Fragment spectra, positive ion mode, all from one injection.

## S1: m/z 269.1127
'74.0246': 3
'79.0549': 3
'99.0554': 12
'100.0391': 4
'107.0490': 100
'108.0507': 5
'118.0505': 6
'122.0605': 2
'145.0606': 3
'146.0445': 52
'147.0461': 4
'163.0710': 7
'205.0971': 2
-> Ion C12H17N2O5+, likely [M+H]+ of C12H16N2O5; structure open. Likely class: Carboxylic acids and derivatives. tR 36 s.
Annotated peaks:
99.0554 C4H7N2O+
107.0490 C7H7O+
118.0505 C4H8NO3+
146.0445 C5H8NO4+
163.0710 C5H11N2O4+

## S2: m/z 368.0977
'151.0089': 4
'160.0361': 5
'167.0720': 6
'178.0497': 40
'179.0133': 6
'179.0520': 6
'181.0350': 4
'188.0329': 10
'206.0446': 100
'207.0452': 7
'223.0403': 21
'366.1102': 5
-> Ion C16H18NO9+, likely [M+H]+ of C16H17NO9; structure open. tR 42 s.
Structure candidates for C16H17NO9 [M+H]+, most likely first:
Xanthurenate-8-O-glucoside, O=C(O)c1cc(O)c2cccc(OC3OC(CO)C(O)C(O)C3O)c2n1, p=0.14
not listed, p=0.86
Annotated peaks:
178.0497 C9H8NO3+
188.0329 C10H6NO3+
206.0446 C10H8NO4+

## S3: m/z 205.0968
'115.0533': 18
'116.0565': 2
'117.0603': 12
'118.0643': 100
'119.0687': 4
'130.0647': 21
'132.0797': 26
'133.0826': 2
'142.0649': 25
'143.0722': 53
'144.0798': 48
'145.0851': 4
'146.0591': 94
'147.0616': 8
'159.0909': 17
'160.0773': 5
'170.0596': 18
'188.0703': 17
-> Level 2: Tryptophan | C11H12N2O2 | [M+H]+ | NC(Cc1c[nH]c2ccccc12)C(=O)O. Class: Indoles and derivatives. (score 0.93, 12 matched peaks). tR 53 s.
Annotated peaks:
115.0533 C9H7+ loss of C2H6N2O2
118.0643 C8H8N+ (piece *c1c[nH]c2ccccc12)
130.0647 C9H8N+ indolylmethyl (quinolinium)
132.0797 C9H10N+ (piece *Cc1c[nH]c2ccccc12)
142.0649 C10H8N+ loss of CH5NO2
144.0798 C10H10N+ loss of CH3NO2
146.0591 C9H8NO+ loss of C2H5NO
159.0909 C10H11N2+ tryptophan immonium
170.0596 C11H8NO+ loss of H2O + NH3
188.0703 C11H10NO2+ loss of NH3

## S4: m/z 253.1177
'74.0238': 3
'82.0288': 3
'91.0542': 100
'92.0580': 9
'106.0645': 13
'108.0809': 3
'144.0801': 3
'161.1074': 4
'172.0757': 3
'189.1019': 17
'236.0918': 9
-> Ion C12H17N2O4+, likely [M+H]+ of C12H16N2O4; structure open. Likely class: Carboxylic acids and derivatives. tR 56 s.
Structure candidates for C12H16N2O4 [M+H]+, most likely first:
NC(CC(O)C(=O)NCc1ccccc1)C(=O)O (in silico), p=0.18
not listed, p=0.82
Annotated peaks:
91.0542 C7H7+
106.0645 C7H8N+
189.1019 C11H13N2O+ loss of CH2O2 + H2O
236.0918 C12H14NO4+ loss of NH3

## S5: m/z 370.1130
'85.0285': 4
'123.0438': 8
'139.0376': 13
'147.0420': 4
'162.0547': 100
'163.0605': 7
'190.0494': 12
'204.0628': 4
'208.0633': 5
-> Ion C16H20NO9+, likely [M+H]+ of C16H19NO9; structure open. tR 75 s.
Annotated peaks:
85.0285 C4H5O2+
123.0438 C7H7O2+
139.0376 C7H7O3+
162.0547 C9H8NO2+
190.0494 C10H8NO3+

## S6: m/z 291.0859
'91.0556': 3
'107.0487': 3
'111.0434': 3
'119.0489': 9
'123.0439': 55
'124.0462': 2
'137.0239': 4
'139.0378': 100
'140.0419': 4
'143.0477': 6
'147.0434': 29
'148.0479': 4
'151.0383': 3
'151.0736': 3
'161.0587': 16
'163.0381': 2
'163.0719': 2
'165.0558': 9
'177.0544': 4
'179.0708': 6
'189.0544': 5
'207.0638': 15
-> epicatechin, C15H14O6, [M+H]+, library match (level 2). SMILES Oc1cc(O)c2c(c1)OC(c1ccc(O)c(O)c1)C(O)C2 The spectrum does not separate it from 3`,4,4`,5,7-Pentahydroxyflavan (Oc1cc(O)c2c(c1)OC(c1ccc(O)c(O)c1)CC2O). Class: Phenylpropanoids and polyketides > Flavonoids. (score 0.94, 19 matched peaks). tR 97 s.
Annotated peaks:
111.0434 C6H7O2+
119.0489 C8H7O+
123.0439 C7H7O2+
137.0239 C7H5O3+
139.0378 C7H7O3+
143.0477 C10H7O+
147.0434 C9H7O2+
151.0383 C8H7O3+
161.0587 C10H9O2+
163.0381 C9H7O3+
177.0544 C10H9O3+
179.0708 C10H11O3+
189.0544 C11H9O3+
207.0638 C11H11O4+ loss of C4H4O2

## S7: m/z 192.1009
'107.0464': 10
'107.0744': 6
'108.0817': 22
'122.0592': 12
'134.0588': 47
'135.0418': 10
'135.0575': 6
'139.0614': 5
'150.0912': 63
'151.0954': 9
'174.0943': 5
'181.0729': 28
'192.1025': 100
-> Composition C11H14NO2+; not identified further. Likely class: Pyridines and derivatives. tR 163 s.
Annotated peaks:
108.0817 C7H10N+ loss of C4H4O2
122.0592 C7H8NO+ loss of C4H6O
134.0588 C8H8NO+ loss of C3H6O
150.0912 C9H12NO+ loss of C2H2O
192.1025 C11H14NO2+ precursor

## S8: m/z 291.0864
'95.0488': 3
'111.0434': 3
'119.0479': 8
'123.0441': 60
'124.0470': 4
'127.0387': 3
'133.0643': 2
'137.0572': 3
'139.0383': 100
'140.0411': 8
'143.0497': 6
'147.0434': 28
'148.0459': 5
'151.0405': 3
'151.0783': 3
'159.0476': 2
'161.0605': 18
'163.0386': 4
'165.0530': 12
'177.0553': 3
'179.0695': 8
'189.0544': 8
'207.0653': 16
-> Level 2: epicatechin | C15H14O6 | [M+H]+ | c1(O)cc(C2Oc3cc(O)cc(O)c3CC2O)ccc1O Alternative with the same formula: 3`,4,4`,5,7-Pentahydroxyflavan (Oc1cc(O)c2c(c1)OC(c1ccc(O)c(O)c1)CC2O). Compound class: Phenylpropanoids and polyketides / Flavonoids. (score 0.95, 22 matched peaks). tR 183 s.
Annotated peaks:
111.0434 C6H7O2+
119.0479 C8H7O+
123.0441 C7H7O2+
127.0387 C6H7O3+
133.0643 C9H9O+
139.0383 C7H7O3+
143.0497 C10H7O+
147.0434 C9H7O2+
161.0605 C10H9O2+
163.0386 C9H7O3+
165.0530 C9H9O3+
177.0553 C10H9O3+
179.0695 C10H11O3+
189.0544 C11H9O3+
207.0653 C11H11O4+ loss of C4H4O2

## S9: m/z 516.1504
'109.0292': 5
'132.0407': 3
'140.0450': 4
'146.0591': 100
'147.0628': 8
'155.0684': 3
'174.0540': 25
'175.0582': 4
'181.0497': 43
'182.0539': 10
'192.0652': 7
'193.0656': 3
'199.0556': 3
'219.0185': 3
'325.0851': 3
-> No annotation. tR 223 s.

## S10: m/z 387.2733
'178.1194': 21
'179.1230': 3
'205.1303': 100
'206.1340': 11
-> Composition C20H36N4NaO2+; not identified further. tR 248 s.
Annotated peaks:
178.1194 C9H17NNaO+
205.1303 C10H18N2NaO+

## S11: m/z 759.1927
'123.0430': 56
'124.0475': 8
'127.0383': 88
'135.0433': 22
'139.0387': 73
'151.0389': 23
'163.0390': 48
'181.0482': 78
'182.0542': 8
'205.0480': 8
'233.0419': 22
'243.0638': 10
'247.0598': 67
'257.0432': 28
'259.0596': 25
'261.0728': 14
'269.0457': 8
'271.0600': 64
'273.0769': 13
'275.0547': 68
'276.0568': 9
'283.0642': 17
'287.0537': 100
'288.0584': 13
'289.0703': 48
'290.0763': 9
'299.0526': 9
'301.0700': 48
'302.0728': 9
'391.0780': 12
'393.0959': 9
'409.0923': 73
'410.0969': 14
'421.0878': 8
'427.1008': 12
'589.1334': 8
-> Ion C39H35O16+, likely [M+H]+ of C39H34O16; structure open. Likely class: Flavonoids. tR 250 s.
Annotated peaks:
123.0430 C7H7O2+
127.0383 C6H7O3+
135.0433 C8H7O2+
139.0387 C7H7O3+
151.0389 C8H7O3+
163.0390 C9H7O3+
181.0482 C9H9O4+
205.0480 C11H9O4+
243.0638 C14H11O4+
247.0598 C13H11O5+
257.0432 C14H9O5+
259.0596 C14H11O5+
269.0457 C15H9O5+
271.0600 C15H11O5+
273.0769 C15H13O5+
275.0547 C14H11O6+
283.0642 C9H15O10+
287.0537 C15H11O6+
289.0703 C15H13O6+
299.0526 C16H11O6+
301.0700 C16H13O6+
391.0780 C22H15O7+
393.0959 C22H17O7+
409.0923 C22H17O8+
421.0878 C23H17O8+
427.1008 C22H19O9+
589.1334 C31H25O12+

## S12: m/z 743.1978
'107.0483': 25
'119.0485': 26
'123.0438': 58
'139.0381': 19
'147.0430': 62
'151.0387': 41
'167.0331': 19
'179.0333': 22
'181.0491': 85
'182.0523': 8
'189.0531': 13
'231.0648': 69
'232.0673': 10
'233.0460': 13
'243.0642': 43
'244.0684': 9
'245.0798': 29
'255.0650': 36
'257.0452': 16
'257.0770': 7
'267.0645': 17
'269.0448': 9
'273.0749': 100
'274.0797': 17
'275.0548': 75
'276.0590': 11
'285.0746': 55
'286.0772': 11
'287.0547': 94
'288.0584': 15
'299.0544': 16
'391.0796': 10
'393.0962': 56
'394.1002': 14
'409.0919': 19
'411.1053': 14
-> Ion C39H35O15+, likely [M+H]+ of C39H34O15; structure open. Likely class: Flavonoids. tR 255 s.
Annotated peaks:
107.0483 C7H7O+
119.0485 C8H7O+
123.0438 C7H7O2+
139.0381 C7H7O3+
147.0430 C9H7O2+
151.0387 C8H7O3+
167.0331 C8H7O4+
179.0333 C9H7O4+
181.0491 C9H9O4+
189.0531 C11H9O3+
231.0648 C13H11O4+
243.0642 C14H11O4+
245.0798 C14H13O4+
255.0650 C15H11O4+
257.0452 C14H9O5+
267.0645 C16H11O4+
269.0448 C15H9O5+
273.0749 C15H13O5+
275.0548 C14H11O6+
285.0746 C16H13O5+
287.0547 C15H11O6+
299.0544 C16H11O6+
391.0796 C22H15O7+
393.0962 C22H17O7+
409.0919 C22H17O8+
411.1053 C22H19O8+

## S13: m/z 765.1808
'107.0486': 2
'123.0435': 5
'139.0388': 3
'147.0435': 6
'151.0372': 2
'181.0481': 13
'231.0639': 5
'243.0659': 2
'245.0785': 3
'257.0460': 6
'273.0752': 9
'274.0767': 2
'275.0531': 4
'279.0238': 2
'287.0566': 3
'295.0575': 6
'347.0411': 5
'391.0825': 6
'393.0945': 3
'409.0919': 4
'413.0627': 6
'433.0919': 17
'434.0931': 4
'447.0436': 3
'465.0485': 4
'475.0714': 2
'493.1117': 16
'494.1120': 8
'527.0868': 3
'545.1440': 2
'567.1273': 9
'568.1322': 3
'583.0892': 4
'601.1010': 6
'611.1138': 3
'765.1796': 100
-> Ion C39H34NaO15+, likely [M+Na]+ of C39H34O15; structure open. tR 256 s.
Structure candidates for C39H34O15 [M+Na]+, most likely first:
COc1cc(C(=O)OC2Cc3c(O)cc(O)c(C4c5c(O)cc(O)cc5OC(c5ccc(O)cc5)C4O)c3OC2c2ccc(O)c(O)c2)cc(O)c1OC, p=0.08
COc1cc(C(=O)OC2Cc3c(O)cc(O)c(C4c5ccc(O)cc5OC(c5ccc(O)c(O)c5)C4O)c3OC2c2ccc(O)c(O)c2)cc(OC)c1O (in silico), p=0.06
COc1cc(C(=O)OC2Cc3c(O)cc(O)c(C4CC(c5ccc(O)c(O)c5)Oc5cc(O)cc(O)c54)c3OC2c2ccc(O)c(O)c2)cc(O)c1OC, p=0.05
not listed, p=0.81
Annotated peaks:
107.0486 C7H7O+
123.0435 C7H7O2+
139.0388 C7H7O3+
147.0435 C9H7O2+
151.0372 C6H8NaO3+
243.0659 C14H11O4+
273.0752 C15H13O5+
279.0238 C14H8NaO5+
287.0566 C15H11O6+
583.0892 C31H19O12+
601.1010 C31H21O13+
765.1796 C39H34NaO15+ precursor

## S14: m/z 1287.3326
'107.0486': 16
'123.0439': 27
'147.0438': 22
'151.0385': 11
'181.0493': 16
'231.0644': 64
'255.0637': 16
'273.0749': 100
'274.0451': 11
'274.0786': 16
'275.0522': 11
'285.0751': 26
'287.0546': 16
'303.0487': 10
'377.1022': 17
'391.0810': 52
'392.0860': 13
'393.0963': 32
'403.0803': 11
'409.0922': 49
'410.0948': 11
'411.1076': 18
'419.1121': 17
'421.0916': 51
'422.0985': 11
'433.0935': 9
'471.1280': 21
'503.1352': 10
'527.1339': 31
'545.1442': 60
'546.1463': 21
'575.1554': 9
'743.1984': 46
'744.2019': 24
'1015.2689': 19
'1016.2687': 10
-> Unassigned. tR 278 s.

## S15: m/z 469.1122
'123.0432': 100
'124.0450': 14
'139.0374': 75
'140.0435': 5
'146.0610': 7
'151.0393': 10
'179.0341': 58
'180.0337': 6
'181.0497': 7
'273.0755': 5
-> Not annotated. tR 289 s.

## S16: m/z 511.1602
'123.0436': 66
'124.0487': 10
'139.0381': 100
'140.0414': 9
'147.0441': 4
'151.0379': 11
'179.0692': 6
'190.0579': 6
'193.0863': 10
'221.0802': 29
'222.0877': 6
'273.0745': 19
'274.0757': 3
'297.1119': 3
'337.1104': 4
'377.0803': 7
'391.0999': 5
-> Ion C27H27O10+, likely [M+H]+ of C27H26O10; structure open. Likely class: Flavonoids. tR 304 s.
Structure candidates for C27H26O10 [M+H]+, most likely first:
COc1cc(C=CC(=O)OC2Cc3c(O)cc(O)cc3OC2c2ccc(O)c(O)c2)cc(OC)c1OC (in silico), p=0.19
not listed, p=0.81
Annotated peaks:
123.0436 C7H7O2+
139.0381 C7H7O3+
147.0441 C9H7O2+
151.0379 C8H7O3+
179.0692 C10H11O3+
193.0863 C11H13O3+
221.0802 C12H13O4+
273.0745 C15H13O5+
377.0803 C25H13O4+
391.0999 C19H19O9+

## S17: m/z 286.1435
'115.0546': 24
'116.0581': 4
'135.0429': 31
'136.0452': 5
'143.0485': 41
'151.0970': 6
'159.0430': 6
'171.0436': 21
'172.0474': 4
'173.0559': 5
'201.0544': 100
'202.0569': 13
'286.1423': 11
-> Neutral formula C17H19NO3 ([M+H]+); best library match Piperine, SMILES O=C(C=CC=Cc1ccc2c(c1)OCO2)N1CCCCC1. Compound class: Alkaloids and derivatives. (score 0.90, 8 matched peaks). tR 363 s.
Annotated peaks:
115.0546 C9H7+
135.0429 C8H7O2+
143.0485 C10H7O+
159.0430 C10H7O2+
171.0436 C11H7O2+
201.0544 C12H9O3+ (piece *C(=O)C=CC=Cc1ccc2c(c1)OCO2)
286.1423 C17H20NO3+ precursor

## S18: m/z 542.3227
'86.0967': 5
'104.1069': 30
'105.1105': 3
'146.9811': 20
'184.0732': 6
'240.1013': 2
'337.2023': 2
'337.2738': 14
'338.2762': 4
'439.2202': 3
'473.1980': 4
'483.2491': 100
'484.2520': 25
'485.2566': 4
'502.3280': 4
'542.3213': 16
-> Ion C26H50NNaO7P+, likely [M+Na]+ of C26H50NO7P; structure open. Likely class: Glycerophospholipids. tR 410 s.
Annotated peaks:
86.0967 C5H12N+
104.1069 C5H14NO+
146.9811 C2H5NaO4P+
337.2738 C21H37O3+
483.2491 C23H41NaO7P+ loss of C3H9N
542.3213 C26H50NNaO7P+ precursor

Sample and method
Source given for the study: food metagenome
Instrument: maXis
This injection: material: buckwheat uncooked; method: dilution 5x
Data set: GFOP - subsets - Qemistree
Keywords: food, global foodomics
Accession: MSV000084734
